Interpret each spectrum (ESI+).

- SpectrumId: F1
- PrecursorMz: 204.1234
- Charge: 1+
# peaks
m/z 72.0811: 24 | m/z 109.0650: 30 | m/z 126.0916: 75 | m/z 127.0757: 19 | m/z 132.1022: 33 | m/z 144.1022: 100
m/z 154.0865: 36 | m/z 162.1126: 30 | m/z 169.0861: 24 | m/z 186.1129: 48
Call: Composition C9H18NO4+; not identified further. (p = 0.99). Observed at 0.8 min.
Annotated peaks: 72.0811: C4H10N+; 109.0650: C7H9O+ (loss of C2H9NO3); 126.0916: C7H12NO+ (loss of C2H6O3); 127.0757: C7H11O2+ (loss of C2H7NO2); 132.1022: C6H14NO2+ (loss of C3H4O2); 144.1022: C7H14NO2+ (loss of C2H4O2); 154.0865: C8H12NO2+ (loss of CH6O2); 162.1126: C7H16NO3+ (loss of C2H2O); 169.0861: C9H13O3+ (loss of H2O + NH3); 186.1129: C9H16NO3+ (loss of H2O)

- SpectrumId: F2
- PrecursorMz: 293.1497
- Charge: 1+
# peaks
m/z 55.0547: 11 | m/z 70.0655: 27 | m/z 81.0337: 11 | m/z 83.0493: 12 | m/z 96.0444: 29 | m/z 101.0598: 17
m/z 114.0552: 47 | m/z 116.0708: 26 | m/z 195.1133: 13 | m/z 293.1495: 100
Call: Ion formula probably C15H21N2O4+. Another ion of the same compound would help confirm this. (p = 0.75). Observed at 0.9 min.
Annotated peaks: 55.0547: C4H7+; 70.0655: C4H8N+; 81.0337: C5H5O+; 83.0493: C5H7O+; 96.0444: C5H6NO+; 101.0598: C5H9O2+; 114.0552: C5H8NO2+; 116.0708: C5H10NO2+; 195.1133: C10H15N2O2+ (loss of C5H6O2); 293.1495: C15H21N2O4+ precursor

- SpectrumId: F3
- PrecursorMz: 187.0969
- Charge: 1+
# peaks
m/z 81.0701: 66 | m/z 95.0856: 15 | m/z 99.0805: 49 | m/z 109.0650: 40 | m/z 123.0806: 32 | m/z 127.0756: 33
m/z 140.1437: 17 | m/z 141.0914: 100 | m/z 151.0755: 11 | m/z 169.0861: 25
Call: C9H15O4+; most likely C9H14O4 as [M+H]+. No structure assigned. (p = 0.95). Observed at 0.9 min.
Annotated peaks: 81.0701: C6H9+; 95.0856: C7H11+ (loss of C2H4O4); 99.0805: C6H11O+ (loss of C3H4O3); 109.0650: C7H9O+ (loss of C2H6O3); 123.0806: C8H11O+ (loss of CH2O2 + H2O); 127.0756: C7H11O2+ (loss of C2H4O2); 141.0914: C8H13O2+ (loss of CH2O2); 151.0755: C9H11O2+ (loss of 2 H2O); 169.0861: C9H13O3+ (loss of H2O)

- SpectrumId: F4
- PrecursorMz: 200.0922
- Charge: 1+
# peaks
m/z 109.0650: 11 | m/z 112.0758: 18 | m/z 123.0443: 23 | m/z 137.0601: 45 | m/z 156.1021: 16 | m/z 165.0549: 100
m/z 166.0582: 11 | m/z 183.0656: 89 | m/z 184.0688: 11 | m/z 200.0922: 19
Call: Composition C9H14NO4+; not identified further. (p = 0.95). Observed at 0.9 min.
Annotated peaks: 109.0650: C7H9O+ (loss of C2H5NO3); 112.0758: C6H10NO+ (loss of C3H4O3); 123.0443: C7H7O2+ (loss of C2H7NO2); 137.0601: C8H9O2+ (loss of CH5NO2); 156.1021: C8H14NO2+ (loss of CO2); 165.0549: C9H9O3+ (loss of H2O + NH3); 183.0656: C9H11O4+ (loss of NH3); 200.0922: C9H14NO4+ precursor

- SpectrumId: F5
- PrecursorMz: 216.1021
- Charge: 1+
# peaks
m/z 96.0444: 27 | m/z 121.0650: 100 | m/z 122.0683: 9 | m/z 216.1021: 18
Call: C13H14NO2+; most likely C13H13NO2 as [M+H]+. No structure assigned. (p = 0.80). Observed at 0.9 min.
Annotated peaks: 96.0444: C5H6NO+; 121.0650: C8H9O+ (loss of C5H5NO); 216.1021: C13H14NO2+ precursor

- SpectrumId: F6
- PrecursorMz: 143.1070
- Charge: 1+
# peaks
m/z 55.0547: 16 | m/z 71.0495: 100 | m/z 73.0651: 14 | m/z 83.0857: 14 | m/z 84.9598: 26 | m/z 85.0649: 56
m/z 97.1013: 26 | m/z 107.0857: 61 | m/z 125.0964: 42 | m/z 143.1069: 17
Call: Composition C8H15O2+; not identified further. (p = 1.00). Observed at 0.9 min.
Annotated peaks: 55.0547: C4H7+ (loss of C4H8O2); 71.0495: C4H7O+ (loss of C4H8O); 73.0651: C4H9O+ (loss of C4H6O); 83.0857: C6H11+ (loss of C2H4O2); 85.0649: C5H9O+ (loss of C3H6O); 97.1013: C7H13+ (loss of CH2O2); 107.0857: C8H11+ (loss of 2 H2O); 125.0964: C8H13O+ (loss of H2O); 143.1069: C8H15O2+ precursor

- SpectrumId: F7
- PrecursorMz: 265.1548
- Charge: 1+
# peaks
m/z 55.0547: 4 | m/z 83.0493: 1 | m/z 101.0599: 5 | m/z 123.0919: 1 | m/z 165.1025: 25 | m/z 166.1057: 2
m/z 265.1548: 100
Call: Composition C14H21N2O3+; not identified further. (p = 0.99). Observed at 0.9 min.
Annotated peaks: 55.0547: C4H7+; 83.0493: C5H7O+; 101.0599: C5H9O2+; 123.0919: C7H11N2+; 165.1025: C9H13N2O+; 265.1548: C14H21N2O3+ precursor

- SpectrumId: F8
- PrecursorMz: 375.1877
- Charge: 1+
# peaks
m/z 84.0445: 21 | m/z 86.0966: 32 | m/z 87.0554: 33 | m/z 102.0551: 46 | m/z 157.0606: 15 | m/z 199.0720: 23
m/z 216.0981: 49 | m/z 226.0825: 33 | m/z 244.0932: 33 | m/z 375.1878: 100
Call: C15H27N4O7+; most likely C15H26N4O7 as [M+H]+. No structure assigned. (p = 0.97). Observed at 1.0 min.
Structure candidates for C15H26N4O7 [M+H]+, most likely first: Asn-Glu-Ile, CCC(C)C(NC(=O)C(CCC(=O)O)NC(=O)C(N)CC(N)=O)C(=O)O: 0.07; Asn-Glu-Leu, CC(C)CC(NC(=O)C(CCC(=O)O)NC(=O)C(N)CC(N)=O)C(=O)O: 0.06; something else: 0.87
Annotated peaks: 84.0445: C4H6NO+; 86.0966: C5H12N+; 87.0554: C3H7N2O+; 102.0551: C4H8NO2+; 157.0606: C6H9N2O3+; 199.0720: C8H11N2O4+; 216.0981: C8H14N3O4+; 226.0825: C9H12N3O4+; 244.0932: C9H14N3O5+; 375.1878: C15H27N4O7+ precursor

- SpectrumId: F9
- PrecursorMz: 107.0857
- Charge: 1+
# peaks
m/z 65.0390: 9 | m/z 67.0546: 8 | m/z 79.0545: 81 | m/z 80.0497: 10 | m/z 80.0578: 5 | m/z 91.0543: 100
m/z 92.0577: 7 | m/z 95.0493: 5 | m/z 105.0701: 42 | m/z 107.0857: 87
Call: Composition C8H11+; not identified further. (p = 1.00). Observed at 1.0 min.
Annotated peaks: 65.0390: C5H5+ (loss of C3H6); 67.0546: C5H7+ (loss of C3H4); 79.0545: C6H7+ (loss of C2H4); 91.0543: C7H7+ (loss of CH4); 107.0857: C8H11+ precursor

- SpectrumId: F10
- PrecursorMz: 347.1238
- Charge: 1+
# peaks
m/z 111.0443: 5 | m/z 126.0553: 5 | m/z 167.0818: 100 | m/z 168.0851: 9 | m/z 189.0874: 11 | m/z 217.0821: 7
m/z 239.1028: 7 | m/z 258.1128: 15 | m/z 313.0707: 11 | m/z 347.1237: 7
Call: C17H19N2O6+; most likely C17H18N2O6 as [M+H]+. No structure assigned. (p = 0.74). Observed at 1.0 min.
Annotated peaks: 111.0443: C6H7O2+; 126.0553: C6H8NO2+; 167.0818: C8H11N2O2+; 189.0874: C7H13N2O4+; 217.0821: C8H13N2O5+; 239.1028: C11H15N2O4+; 258.1128: C15H16NO3+ (loss of C2H3NO3); 347.1237: C17H19N2O6+ precursor

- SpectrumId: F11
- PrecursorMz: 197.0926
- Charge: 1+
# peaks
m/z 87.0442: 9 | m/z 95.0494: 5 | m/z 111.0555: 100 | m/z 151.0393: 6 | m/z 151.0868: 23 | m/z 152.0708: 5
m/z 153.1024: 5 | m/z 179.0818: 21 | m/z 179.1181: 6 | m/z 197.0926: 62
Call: Composition C9H13N2O3+; not identified further. (p = 0.98). Observed at 1.0 min.
Annotated peaks: 87.0442: C4H7O2+; 95.0494: C6H7O+; 111.0555: C5H7N2O+ (loss of C4H6O2); 151.0393: C8H7O3+ (loss of CH6N2); 151.0868: C8H11N2O+ (loss of CH2O2); 152.0708: C8H10NO2+ (loss of CH3NO); 153.1024: C8H13N2O+ (loss of CO2); 179.0818: C9H11N2O2+ (loss of H2O); 197.0926: C9H13N2O3+ precursor

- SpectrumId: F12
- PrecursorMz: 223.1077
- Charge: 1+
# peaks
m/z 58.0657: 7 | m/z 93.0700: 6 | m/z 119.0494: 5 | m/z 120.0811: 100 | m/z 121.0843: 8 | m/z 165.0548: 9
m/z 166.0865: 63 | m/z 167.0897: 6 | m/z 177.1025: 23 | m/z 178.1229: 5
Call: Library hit: Glycyl-L-phenylalanine; C11H14N2O3; [M+H]+; NCC(=O)NC(Cc1ccccc1)C(=O)O. Belongs to Carboxylic acids and derivatives. Observed at 1.0 min.
Annotated peaks: 58.0657: C3H8N+; 93.0700: C7H9+; 119.0494: C8H7O+; 120.0811: C8H10N+ phenylalanine immonium; 165.0548: C9H9O3+ (loss of C2H6N2); 166.0865: C9H12NO2+ (loss of C2H3NO); 177.1025: C10H13N2O+ (loss of CH2O2)

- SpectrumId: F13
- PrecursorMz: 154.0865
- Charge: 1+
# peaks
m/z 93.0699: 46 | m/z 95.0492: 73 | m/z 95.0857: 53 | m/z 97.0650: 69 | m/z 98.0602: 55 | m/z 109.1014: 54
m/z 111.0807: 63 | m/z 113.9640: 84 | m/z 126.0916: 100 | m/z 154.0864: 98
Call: Composition C8H12NO2+; not identified further. (p = 0.98). Observed at 1.0 min.
Annotated peaks: 93.0699: C7H9+ (loss of CH3NO2); 95.0492: C6H7O+ (loss of C2H5NO); 95.0857: C7H11+ (loss of CHNO2); 97.0650: C6H9O+ (loss of C2H3NO); 98.0602: C5H8NO+ (loss of C3H4O); 111.0807: C7H11O+ (loss of HNCO); 126.0916: C7H12NO+ (loss of CO); 154.0864: C8H12NO2+ precursor

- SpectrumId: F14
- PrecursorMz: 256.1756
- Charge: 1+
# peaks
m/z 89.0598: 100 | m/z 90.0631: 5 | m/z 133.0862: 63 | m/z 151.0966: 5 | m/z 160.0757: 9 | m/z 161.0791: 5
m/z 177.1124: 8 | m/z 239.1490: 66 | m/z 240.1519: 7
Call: [M+NH4]+ of C10H22O6: pentaethylene glycol, OCCOCCOCCOCCOCCO. (p = 0.91). Observed at 1.0 min.
Structure candidates for C10H22O6 [M+NH4]+, most likely first: pentaethylene glycol, OCCOCCOCCOCCOCCO: 0.91; something else: 0.09
Annotated peaks: 89.0598: C4H9O2+; 133.0862: C6H13O3+; 151.0966: C6H15O4+; 177.1124: C8H17O4+ (loss of C2H9NO2); 239.1490: C10H23O6+ (loss of NH3)

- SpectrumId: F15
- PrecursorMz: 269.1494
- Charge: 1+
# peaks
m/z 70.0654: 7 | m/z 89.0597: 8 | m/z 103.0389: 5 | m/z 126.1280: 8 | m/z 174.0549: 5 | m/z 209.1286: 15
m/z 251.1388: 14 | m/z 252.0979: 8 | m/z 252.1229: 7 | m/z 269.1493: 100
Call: Ion formula probably C13H21N2O4+. (p = 0.53). Observed at 1.1 min.
Annotated peaks: 70.0654: C4H8N+; 89.0597: C4H9O2+; 103.0389: C4H7O3+; 126.1280: C8H16N+; 174.0549: C10H8NO2+ (loss of C3H13NO2); 209.1286: C11H17N2O2+ (loss of C2H4O2); 251.1388: C13H19N2O3+ (loss of H2O); 252.1229: C13H18NO4+ (loss of NH3); 269.1493: C13H21N2O4+ precursor

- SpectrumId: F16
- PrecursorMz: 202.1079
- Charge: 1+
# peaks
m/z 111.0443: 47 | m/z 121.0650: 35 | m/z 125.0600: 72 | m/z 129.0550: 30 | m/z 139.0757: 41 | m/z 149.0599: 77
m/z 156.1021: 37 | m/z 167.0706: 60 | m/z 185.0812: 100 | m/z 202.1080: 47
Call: Composition C9H16NO4+; not identified further. (p = 1.00). Observed at 1.1 min.
Annotated peaks: 111.0443: C6H7O2+ (loss of C3H9NO2); 121.0650: C8H9O+ (loss of CH7NO3); 125.0600: C7H9O2+ (loss of C2H7NO2); 129.0550: C6H9O3+ (loss of C3H7NO); 139.0757: C8H11O2+ (loss of CH5NO2); 149.0599: C9H9O2+ (loss of 2 H2O + NH3); 156.1021: C8H14NO2+ (loss of CH2O2); 167.0706: C9H11O3+ (loss of H2O + NH3); 185.0812: C9H13O4+ (loss of NH3); 202.1080: C9H16NO4+ precursor

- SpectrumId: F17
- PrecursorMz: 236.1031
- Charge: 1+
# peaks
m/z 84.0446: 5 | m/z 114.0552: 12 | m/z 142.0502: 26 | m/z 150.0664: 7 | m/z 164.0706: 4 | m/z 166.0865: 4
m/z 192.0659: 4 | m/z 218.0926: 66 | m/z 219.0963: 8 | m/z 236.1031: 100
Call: C11H14N3O3+; most likely C11H13N3O3 as [M+H]+. No structure assigned. (p = 0.75). Observed at 1.1 min.
Structure candidates for C11H13N3O3 [M+H]+, most likely first: 4-[(2-oxo-1,3-dihydrobenzimidazol-5-yl)amino]butanoic acid, O=C(O)CCCNc1ccc2[nH]c(=O)[nH]c2c1: 0.17; something else: 0.83
Annotated peaks: 84.0446: C4H6NO+; 114.0552: C5H8NO2+; 142.0502: C6H8NO3+ (loss of C5H6N2); 150.0664: C7H8N3O+ (loss of C4H6O2); 164.0706: C9H10NO2+ (loss of C2H4N2O); 166.0865: C9H12NO2+ (loss of C2H2N2O); 192.0659: C10H10NO3+ (loss of CH4N2); 218.0926: C11H12N3O2+ (loss of H2O); 236.1031: C11H14N3O3+ precursor

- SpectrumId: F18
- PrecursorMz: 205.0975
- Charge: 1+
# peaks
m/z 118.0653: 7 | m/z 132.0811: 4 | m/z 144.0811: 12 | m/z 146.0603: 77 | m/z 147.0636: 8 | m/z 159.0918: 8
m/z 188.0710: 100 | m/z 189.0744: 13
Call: Level 2: Tryptophan | C11H12N2O2 | [M+H]+ | C(N)(Cc1c[nH]c2ccccc12)C(=O)O The isomer O=C(O)CNCc1c[nH]c2ccccc12 fits about as well. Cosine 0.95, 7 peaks. Observed at 1.1 min.
Annotated peaks: 118.0653: C8H8N+ (loss of C3H5NO2); 132.0811: C9H10N+ (loss of C2H3NO2); 144.0811: C10H10N+ (loss of CH3NO2); 146.0603: C9H8NO+ (loss of C2H5NO); 159.0918: C10H11N2+ (loss of CH2O2); 188.0710: C11H10NO2+ (loss of NH3)

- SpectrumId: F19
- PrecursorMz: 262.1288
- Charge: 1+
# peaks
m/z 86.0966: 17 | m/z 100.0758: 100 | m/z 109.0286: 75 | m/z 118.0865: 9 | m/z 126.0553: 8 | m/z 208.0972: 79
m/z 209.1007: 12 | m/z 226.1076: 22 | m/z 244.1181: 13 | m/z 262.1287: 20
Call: C11H20NO6+; most likely C11H19NO6 as [M+H]+. No structure assigned. (p = 0.96). Observed at 1.1 min.
Structure candidates for C11H19NO6 [M+H]+, most likely first: CC(O)(CC(=O)O)CC(=O)NCCCCC(=O)O (in silico): 0.14; something else: 0.86
Annotated peaks: 86.0966: C5H12N+; 100.0758: C5H10NO+; 109.0286: C6H5O2+; 118.0865: C5H12NO2+; 126.0553: C6H8NO2+; 208.0972: C11H14NO3+ (loss of 3 H2O); 226.1076: C11H16NO4+ (loss of 2 H2O); 244.1181: C11H18NO5+ (loss of H2O); 262.1287: C11H20NO6+ precursor

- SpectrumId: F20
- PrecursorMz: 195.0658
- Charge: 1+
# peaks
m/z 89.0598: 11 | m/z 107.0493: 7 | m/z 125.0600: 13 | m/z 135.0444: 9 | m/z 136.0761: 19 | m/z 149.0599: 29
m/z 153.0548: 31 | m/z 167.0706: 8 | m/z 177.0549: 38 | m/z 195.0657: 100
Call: C10H11O4+; most likely C10H10O4 as [M+H]+. No structure assigned. (p = 0.97). Observed at 1.1 min.
Annotated peaks: 107.0493: C7H7O+ (loss of C3H4O3); 125.0600: C7H9O2+ (loss of C3H2O2); 135.0444: C8H7O2+ (loss of C2H4O2); 149.0599: C9H9O2+ (loss of CH2O2); 153.0548: C8H9O3+ (loss of C2H2O); 167.0706: C9H11O3+ (loss of CO); 177.0549: C10H9O3+ (loss of H2O); 195.0657: C10H11O4+ precursor

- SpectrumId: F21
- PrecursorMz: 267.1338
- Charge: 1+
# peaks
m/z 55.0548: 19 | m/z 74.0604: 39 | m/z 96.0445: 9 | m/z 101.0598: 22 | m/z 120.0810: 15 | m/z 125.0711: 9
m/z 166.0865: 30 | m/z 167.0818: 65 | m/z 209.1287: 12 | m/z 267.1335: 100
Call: Composition C13H19N2O4+; not identified further. Class: Carboxylic acids and derivatives. (p = 1.00). Observed at 1.1 min.
Annotated peaks: 55.0548: C4H7+; 74.0604: C3H8NO+; 96.0445: C5H6NO+; 101.0598: C5H9O2+; 120.0810: C8H10N+; 125.0711: C6H9N2O+; 166.0865: C9H12NO2+; 167.0818: C8H11N2O2+; 209.1287: C11H17N2O2+ (loss of C2H2O2); 267.1335: C13H19N2O4+ precursor

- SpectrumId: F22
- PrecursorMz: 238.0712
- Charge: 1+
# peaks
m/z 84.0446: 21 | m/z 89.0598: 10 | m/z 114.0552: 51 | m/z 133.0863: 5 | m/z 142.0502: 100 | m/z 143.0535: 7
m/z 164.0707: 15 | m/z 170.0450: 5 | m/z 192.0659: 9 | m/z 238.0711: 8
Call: Composition C11H12NO5+; not identified further. Class: Carboxylic acids and derivatives. (p = 1.00). Observed at 1.1 min.
Annotated peaks: 84.0446: C4H6NO+; 114.0552: C5H8NO2+; 142.0502: C6H8NO3+ (loss of C5H4O2); 164.0707: C9H10NO2+ (loss of C2H2O3); 170.0450: C7H8NO4+ (loss of C4H4O); 192.0659: C10H10NO3+ (loss of CH2O2); 238.0711: C11H12NO5+ precursor

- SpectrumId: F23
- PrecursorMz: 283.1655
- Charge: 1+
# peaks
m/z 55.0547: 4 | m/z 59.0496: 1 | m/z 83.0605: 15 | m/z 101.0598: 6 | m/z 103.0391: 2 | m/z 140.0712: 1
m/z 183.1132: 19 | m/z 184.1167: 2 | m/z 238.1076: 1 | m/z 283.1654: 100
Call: Ion formula probably C14H23N2O4+. (p = 0.62). Observed at 1.2 min.
Structure candidates for C14H23N2O4 [M]+, most likely first: Cc1n(CCCCC(=O)O)cc[n+]1CCCCC(=O)O (in silico): 0.16; something else: 0.84
Annotated peaks: 55.0547: C4H7+; 59.0496: C3H7O+; 83.0605: C4H7N2+; 101.0598: C5H9O2+; 103.0391: C4H7O3+; 140.0712: C7H10NO2+; 183.1132: C9H15N2O2+; 238.1076: C12H16NO4+ (loss of C2H7N); 283.1654: C14H23N2O4+ precursor

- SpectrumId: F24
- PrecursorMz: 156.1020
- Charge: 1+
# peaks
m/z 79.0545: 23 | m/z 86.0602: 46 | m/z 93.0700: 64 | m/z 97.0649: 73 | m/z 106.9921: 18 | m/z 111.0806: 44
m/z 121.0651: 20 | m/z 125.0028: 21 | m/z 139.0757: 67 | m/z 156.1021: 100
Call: Composition C8H14NO2+; not identified further. (p = 0.98). Observed at 1.2 min.
Annotated peaks: 79.0545: C6H7+ (loss of C2H7NO2); 86.0602: C4H8NO+ (loss of C4H6O); 93.0700: C7H9+ (loss of CH5NO2); 97.0649: C6H9O+ (loss of C2H5NO); 111.0806: C7H11O+ (loss of CH3NO); 121.0651: C8H9O+ (loss of H2O + NH3); 139.0757: C8H11O2+ (loss of NH3); 156.1021: C8H14NO2+ precursor

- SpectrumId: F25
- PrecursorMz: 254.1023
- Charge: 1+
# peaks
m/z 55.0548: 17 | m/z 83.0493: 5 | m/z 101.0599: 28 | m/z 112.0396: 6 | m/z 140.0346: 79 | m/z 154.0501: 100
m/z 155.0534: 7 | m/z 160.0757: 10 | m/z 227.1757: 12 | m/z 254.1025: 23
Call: Composition C12H16NO5+; not identified further. (p = 0.99). Observed at 1.2 min.
Annotated peaks: 55.0548: C4H7+; 83.0493: C5H7O+; 101.0599: C5H9O2+; 112.0396: C5H6NO2+; 140.0346: C6H6NO3+; 154.0501: C7H8NO3+; 160.0757: C10H10NO+ (loss of C2H6O4); 254.1025: C12H16NO5+ precursor

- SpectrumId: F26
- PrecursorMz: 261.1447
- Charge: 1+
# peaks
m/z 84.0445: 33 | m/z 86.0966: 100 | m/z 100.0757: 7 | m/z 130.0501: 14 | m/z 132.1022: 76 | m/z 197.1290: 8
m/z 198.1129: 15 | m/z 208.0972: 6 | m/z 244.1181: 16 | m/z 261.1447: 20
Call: [M+H]+ of gamma-Glutamylleucine (C11H20N2O5); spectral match. CC(C)CC(N=C(O)CCC(N)C(=O)O)C(=O)O Isomers are not excluded. Observed at 1.2 min.
Annotated peaks: 84.0445: C4H6NO+; 86.0966: C5H12N+; 130.0501: C5H8NO3+; 132.1022: C6H14NO2+; 198.1129: C10H16NO3+ (loss of CH5NO2); 244.1181: C11H18NO5+ (loss of NH3); 261.1447: C11H21N2O5+ precursor

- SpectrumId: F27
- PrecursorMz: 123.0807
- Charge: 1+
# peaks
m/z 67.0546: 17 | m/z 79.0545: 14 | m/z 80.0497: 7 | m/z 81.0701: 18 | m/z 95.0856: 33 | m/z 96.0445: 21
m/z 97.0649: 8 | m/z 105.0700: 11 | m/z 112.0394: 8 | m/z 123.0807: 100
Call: Composition C8H11O+; not identified further. (p = 0.99). Observed at 1.2 min.
Annotated peaks: 67.0546: C5H7+ (loss of C3H4O); 79.0545: C6H7+ (loss of C2H4O); 81.0701: C6H9+ (loss of C2H2O); 95.0856: C7H11+ (loss of CO); 97.0649: C6H9O+ (loss of C2H2); 105.0700: C8H9+ (loss of H2O); 123.0807: C8H11O+ precursor

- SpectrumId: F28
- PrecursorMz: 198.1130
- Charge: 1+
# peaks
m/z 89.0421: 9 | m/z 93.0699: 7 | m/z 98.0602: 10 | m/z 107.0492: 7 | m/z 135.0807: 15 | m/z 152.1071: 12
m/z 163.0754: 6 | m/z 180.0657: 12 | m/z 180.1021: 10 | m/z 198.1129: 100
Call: Composition C10H16NO3+; not identified further. (p = 0.92). Observed at 1.3 min.
Annotated peaks: 93.0699: C7H9+; 98.0602: C5H8NO+; 107.0492: C7H7O+ (loss of C3H9NO2); 135.0807: C9H11O+ (loss of CH5NO2); 152.1071: C9H14NO+ (loss of CH2O2); 163.0754: C10H11O2+ (loss of H2O + NH3); 180.1021: C10H14NO2+ (loss of H2O); 198.1129: C10H16NO3+ precursor

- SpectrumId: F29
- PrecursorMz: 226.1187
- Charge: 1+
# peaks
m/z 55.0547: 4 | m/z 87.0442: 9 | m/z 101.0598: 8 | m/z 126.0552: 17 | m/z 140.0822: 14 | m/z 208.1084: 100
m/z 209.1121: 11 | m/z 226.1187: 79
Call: C10H16N3O3+; most likely C10H15N3O3 as [M+H]+. No structure assigned. (p = 0.98). Observed at 1.3 min.
Structure candidates for C10H15N3O3 [M+H]+, most likely first: O=C(O)CCCn1nc2n(c1=O)CCCC2: 0.07; 4-[(4-methoxy-6-methylpyrimidin-2-yl)amino]butanoic acid, COc1cc(C)nc(NCCCC(=O)O)n1: 0.07; something else: 0.86
Annotated peaks: 55.0547: C4H7+; 87.0442: C4H7O2+; 101.0598: C5H9O2+; 126.0552: C6H8NO2+; 140.0822: C6H10N3O+ (loss of C4H6O2); 208.1084: C10H14N3O2+ (loss of H2O); 226.1187: C10H16N3O3+ precursor

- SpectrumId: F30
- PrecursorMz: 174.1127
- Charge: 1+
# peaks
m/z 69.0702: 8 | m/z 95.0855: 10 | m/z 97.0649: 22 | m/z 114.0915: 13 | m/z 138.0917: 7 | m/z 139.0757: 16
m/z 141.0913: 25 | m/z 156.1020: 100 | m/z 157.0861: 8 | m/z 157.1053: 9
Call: Composition C8H16NO3+; not identified further. (p = 0.94). Observed at 1.3 min.
Annotated peaks: 69.0702: C5H9+; 95.0855: C7H11+ (loss of CH5NO3); 97.0649: C6H9O+ (loss of C2H7NO2); 114.0915: C6H12NO+ (loss of C2H4O2); 138.0917: C8H12NO+ (loss of 2 H2O); 139.0757: C8H11O2+ (loss of H2O + NH3); 156.1020: C8H14NO2+ (loss of H2O); 157.0861: C8H13O3+ (loss of NH3)

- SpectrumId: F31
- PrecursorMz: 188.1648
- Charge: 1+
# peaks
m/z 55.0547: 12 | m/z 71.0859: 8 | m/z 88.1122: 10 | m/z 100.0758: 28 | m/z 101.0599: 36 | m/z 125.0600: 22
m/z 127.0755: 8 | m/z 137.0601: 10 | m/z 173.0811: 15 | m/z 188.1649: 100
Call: C10H22NO2+; most likely C10H21NO2 as [M+H]+. No structure assigned. (p = 0.97). Observed at 1.3 min.
Annotated peaks: 55.0547: C4H7+; 71.0859: C5H11+; 88.1122: C5H14N+; 100.0758: C5H10NO+ (loss of C5H12O); 101.0599: C5H9O2+ (loss of C5H13N); 188.1649: C10H22NO2+ precursor

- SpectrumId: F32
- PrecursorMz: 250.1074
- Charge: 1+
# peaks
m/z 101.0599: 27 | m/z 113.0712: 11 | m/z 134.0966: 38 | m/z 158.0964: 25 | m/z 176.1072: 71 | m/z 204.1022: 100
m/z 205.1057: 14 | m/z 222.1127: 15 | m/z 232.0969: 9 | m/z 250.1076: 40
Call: Composition C13H16NO4+; not identified further. (p = 1.00). Observed at 1.3 min.
Annotated peaks: 101.0599: C5H9O2+; 134.0966: C9H12N+; 158.0964: C11H12N+ (loss of C2H4O4); 176.1072: C11H14NO+ (loss of C2H2O3); 204.1022: C12H14NO2+ (loss of CH2O2); 222.1127: C12H16NO3+ (loss of CO); 232.0969: C13H14NO3+ (loss of H2O); 250.1076: C13H16NO4+ precursor

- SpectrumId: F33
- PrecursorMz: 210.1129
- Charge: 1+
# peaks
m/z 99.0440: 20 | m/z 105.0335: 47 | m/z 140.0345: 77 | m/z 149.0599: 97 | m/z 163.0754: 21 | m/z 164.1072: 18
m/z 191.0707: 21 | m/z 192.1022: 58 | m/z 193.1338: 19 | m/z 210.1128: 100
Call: C11H16NO3+; most likely C11H15NO3 as [M+H]+. No structure assigned. (p = 0.74). Observed at 1.3 min.
Structure candidates for C11H15NO3 [M+H]+, most likely first: N,N-bis(2-hydroxyethyl)benzamide, O=C(c1ccccc1)N(CCO)CCO: 0.17; something else: 0.83
Annotated peaks: 99.0440: C5H7O2+; 105.0335: C7H5O+; 140.0345: C6H6NO3+ (loss of C5H10); 149.0599: C9H9O2+ (loss of C2H7NO); 163.0754: C10H11O2+ (loss of CH5NO); 164.1072: C10H14NO+ (loss of CH2O2); 192.1022: C11H14NO2+ (loss of H2O); 210.1128: C11H16NO3+ precursor

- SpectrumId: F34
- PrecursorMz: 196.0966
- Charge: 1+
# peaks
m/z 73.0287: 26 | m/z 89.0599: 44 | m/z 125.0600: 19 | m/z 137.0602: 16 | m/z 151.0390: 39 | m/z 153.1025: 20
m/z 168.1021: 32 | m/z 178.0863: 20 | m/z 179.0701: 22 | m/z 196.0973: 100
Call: Composition C10H14NO3+; not identified further. May be an in-source fragment. (p = 0.99). Observed at 1.3 min.
Annotated peaks: 73.0287: C3H5O2+; 89.0599: C4H9O2+; 125.0600: C7H9O2+ (loss of C3H5NO); 137.0602: C8H9O2+ (loss of C2H5NO); 151.0390: C8H7O3+ (loss of C2H7N); 168.1021: C9H14NO2+ (loss of CO); 178.0863: C10H12NO2+ (loss of H2O); 179.0701: C10H11O3+ (loss of NH3); 196.0973: C10H14NO3+ precursor

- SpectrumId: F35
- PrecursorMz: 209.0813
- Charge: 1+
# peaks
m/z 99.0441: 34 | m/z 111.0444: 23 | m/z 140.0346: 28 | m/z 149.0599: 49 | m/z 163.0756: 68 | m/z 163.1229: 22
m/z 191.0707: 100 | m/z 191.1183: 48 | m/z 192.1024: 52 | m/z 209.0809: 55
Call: Composition C11H13O4+; not identified further. (p = 0.98). Observed at 1.3 min.
Annotated peaks: 99.0441: C5H7O2+; 111.0444: C6H7O2+ (loss of C5H6O2); 149.0599: C9H9O2+ (loss of C2H4O2); 163.0756: C10H11O2+ (loss of CH2O2); 191.0707: C11H11O3+ (loss of H2O); 209.0809: C11H13O4+ precursor

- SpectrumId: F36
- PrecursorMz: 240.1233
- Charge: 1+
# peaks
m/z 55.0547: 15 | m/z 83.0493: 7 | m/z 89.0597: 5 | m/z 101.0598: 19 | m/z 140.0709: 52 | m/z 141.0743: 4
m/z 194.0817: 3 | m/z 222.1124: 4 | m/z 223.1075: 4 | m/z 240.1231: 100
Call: C12H18NO4+; most likely C12H17NO4 as [M+H]+. No structure assigned. (p = 0.80). Observed at 1.4 min.
Annotated peaks: 55.0547: C4H7+; 83.0493: C5H7O+; 89.0597: C4H9O2+; 101.0598: C5H9O2+; 140.0709: C7H10NO2+; 194.0817: C10H12NO3+ (loss of C2H6O); 222.1124: C12H16NO3+ (loss of H2O); 240.1231: C12H18NO4+ precursor

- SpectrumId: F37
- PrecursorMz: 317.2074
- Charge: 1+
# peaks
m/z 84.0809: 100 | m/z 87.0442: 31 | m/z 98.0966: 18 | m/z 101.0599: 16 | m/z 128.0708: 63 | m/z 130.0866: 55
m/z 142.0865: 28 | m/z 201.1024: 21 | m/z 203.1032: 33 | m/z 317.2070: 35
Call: C15H29N2O5+; most likely C15H28N2O5 as [M+H]+. No structure assigned. (p = 0.85). Observed at 1.4 min.
Annotated peaks: 84.0809: C5H10N+; 87.0442: C4H7O2+; 98.0966: C6H12N+; 101.0599: C5H9O2+; 128.0708: C6H10NO2+; 130.0866: C6H12NO2+; 142.0865: C7H12NO2+; 201.1024: C12H13N2O+; 203.1032: C8H15N2O4+; 317.2070: C15H29N2O5+ precursor

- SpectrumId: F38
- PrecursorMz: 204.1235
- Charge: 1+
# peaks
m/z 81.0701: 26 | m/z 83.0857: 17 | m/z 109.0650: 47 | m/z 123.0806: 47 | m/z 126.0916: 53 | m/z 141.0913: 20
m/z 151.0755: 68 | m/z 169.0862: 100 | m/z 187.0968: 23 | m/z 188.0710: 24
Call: Composition C9H18NO4+; not identified further. (p = 0.93). Observed at 1.4 min.
Annotated peaks: 81.0701: C6H9+; 83.0857: C6H11+; 109.0650: C7H9O+ (loss of C2H9NO3); 123.0806: C8H11O+ (loss of CH7NO3); 126.0916: C7H12NO+ (loss of C2H6O3); 141.0913: C8H13O2+ (loss of CH5NO2); 151.0755: C9H11O2+ (loss of 2 H2O + NH3); 169.0862: C9H13O3+ (loss of H2O + NH3); 187.0968: C9H15O4+ (loss of NH3)

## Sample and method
Sample origin: Homo sapiens
Mass spectrometer: Q Exactive
Study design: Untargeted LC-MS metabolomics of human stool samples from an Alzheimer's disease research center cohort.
Sample: material: stool
Study: U19 Stanford ADRC Samples
